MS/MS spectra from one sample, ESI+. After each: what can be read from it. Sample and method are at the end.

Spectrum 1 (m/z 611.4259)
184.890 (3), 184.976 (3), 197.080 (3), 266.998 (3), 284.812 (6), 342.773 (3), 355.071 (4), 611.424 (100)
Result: Not annotated. tR 10.1 min.

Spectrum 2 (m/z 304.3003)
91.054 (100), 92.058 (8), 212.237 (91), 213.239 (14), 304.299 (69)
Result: Composition C21H38N+; not identified further. Class: Benzene and substituted derivatives. Estimated probability 1.00. tR 6.8 min.
Peaks:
- m/z 304.299 precursor
- m/z 212.237 C14H30N+ loss of C7H8
- m/z 91.054 C7H7+

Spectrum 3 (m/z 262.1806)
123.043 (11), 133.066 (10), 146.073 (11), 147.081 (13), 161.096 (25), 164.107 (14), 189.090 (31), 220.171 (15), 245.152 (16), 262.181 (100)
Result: Composition C16H24NO2+; not identified further. Estimated probability 0.98. tR 13.1 min.
Peaks:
- m/z 262.181 precursor
- m/z 220.171 C14H22NO+ loss of C2H2O
- m/z 189.090 C12H13O2+ loss of C4H11N
- m/z 164.107 C10H14NO+ loss of C6H10O
- m/z 161.096 C11H13O+
- m/z 147.081 C10H11O+
- m/z 146.073 C10H10O+•

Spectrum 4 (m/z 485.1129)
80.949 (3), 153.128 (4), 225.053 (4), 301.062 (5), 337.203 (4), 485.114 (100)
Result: Composition C23H21F3N2NaO3S+; not identified further. Another ion of the same compound would help confirm this. Estimated probability 0.90. tR 8.3 min.
Peaks:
- m/z 485.114 precursor
- m/z 153.128 C10H17O+

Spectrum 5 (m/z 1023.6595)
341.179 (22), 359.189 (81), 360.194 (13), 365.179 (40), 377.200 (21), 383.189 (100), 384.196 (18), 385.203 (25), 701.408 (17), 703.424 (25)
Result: No confident match or formula. tR 7.3 min.

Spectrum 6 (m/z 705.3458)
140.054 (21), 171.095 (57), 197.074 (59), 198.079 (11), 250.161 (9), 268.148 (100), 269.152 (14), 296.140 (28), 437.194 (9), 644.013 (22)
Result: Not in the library, but it fragments like Ritonavir (CC(C)c1nc(CN(C)C(=O)NC(C(=O)NC(Cc2ccccc2)CC(O)C(Cc2ccccc2)NC(=O)OCc2cncs2)C(C)C)cs1) offset by -15.9772 = +O -S. Ion C37H49N6O6S+, neutral C37H48N6O6S. The formula is firmer than the structure. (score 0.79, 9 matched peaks). tR 6.5 min.
Peaks:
- m/z 268.148 C13H22N3OS+
- m/z 197.074 C9H13N2OS+
- m/z 171.095 C8H15N2S+
- m/z 140.054 C7H10NS+

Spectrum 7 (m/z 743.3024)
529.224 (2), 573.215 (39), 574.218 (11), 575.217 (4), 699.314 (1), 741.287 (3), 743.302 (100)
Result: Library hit: Ritonavir; C37H48N6O5S2; [M+Na]+; c1ccc(CC(NC(=O)OCc2cncs2)C(O)CC(Cc2ccccc2)NC(=O)C(NC(=O)N(C)Cc2csc(C(C)C)n2)C(C)C)cc1. tR 6.6 min.

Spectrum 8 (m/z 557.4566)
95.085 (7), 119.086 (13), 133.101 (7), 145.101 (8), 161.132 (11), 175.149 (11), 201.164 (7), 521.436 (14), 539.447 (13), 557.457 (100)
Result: Tentative composition C36H61O4+. Estimated probability 0.81. tR 7.1 min.
Peaks:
- m/z 557.457 precursor
- m/z 539.447 C36H59O3+ loss of H2O
- m/z 521.436 C36H57O2+ loss of 2 H2O
- m/z 201.164 C15H21+
- m/z 175.149 C13H19+
- m/z 161.132 C12H17+
- m/z 145.101 C11H13+
- m/z 133.101 C10H13+
- m/z 119.086 C9H11+
- m/z 95.085 C7H11+

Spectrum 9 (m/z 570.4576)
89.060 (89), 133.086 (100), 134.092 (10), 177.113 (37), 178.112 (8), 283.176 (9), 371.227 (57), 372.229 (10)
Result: Likely formula C29H60O9 ([M+NH4]+, ion C29H64NO9+). Class: Organooxygen compounds. Estimated probability 0.96. tR 8.1 min.
Chance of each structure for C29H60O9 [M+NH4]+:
- CCCCCCCCCCCC(C)OCCOCCOCCOCCOCCOCCOCCOCCO (0.26)
- CCCCCCCCCCCCCOCCOCCOCCOCCOCCOCCOCCOCCO (0.14)
- CCCCCCCCCCC(CC)OCCOCCOCCOCCOCCOCCOCCOCCO (in silico) (0.04)
- CCCCCCC(CCCCCC)OCCOCCOCCOCCOCCOCCOCCOCCO (in silico) (0.03)
- none of these (0.53)
Peaks:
- m/z 371.227 C16H35O9+
- m/z 283.176 C12H27O7+
- m/z 177.113 C8H17O4+
- m/z 133.086 C6H13O3+
- m/z 89.060 C4H9O2+

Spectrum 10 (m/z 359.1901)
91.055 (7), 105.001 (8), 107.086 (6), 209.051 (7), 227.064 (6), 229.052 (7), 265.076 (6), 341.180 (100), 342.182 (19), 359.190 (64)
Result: No confident match or formula. tR 7.3 min.

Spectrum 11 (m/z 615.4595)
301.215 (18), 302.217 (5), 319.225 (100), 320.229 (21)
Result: Composition C36H64NaO6+; not identified further. Class: Fatty Acyls. Estimated probability 0.96. tR 7.1 min.
Peaks:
- m/z 319.225 C18H32NaO3+

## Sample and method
Organism or sample type: Homo sapiens
Acquired on: maXis
Mdd onset: After HIV
Material: blood plasma
Clinical group: HIV+, Lifetime MDD
Project: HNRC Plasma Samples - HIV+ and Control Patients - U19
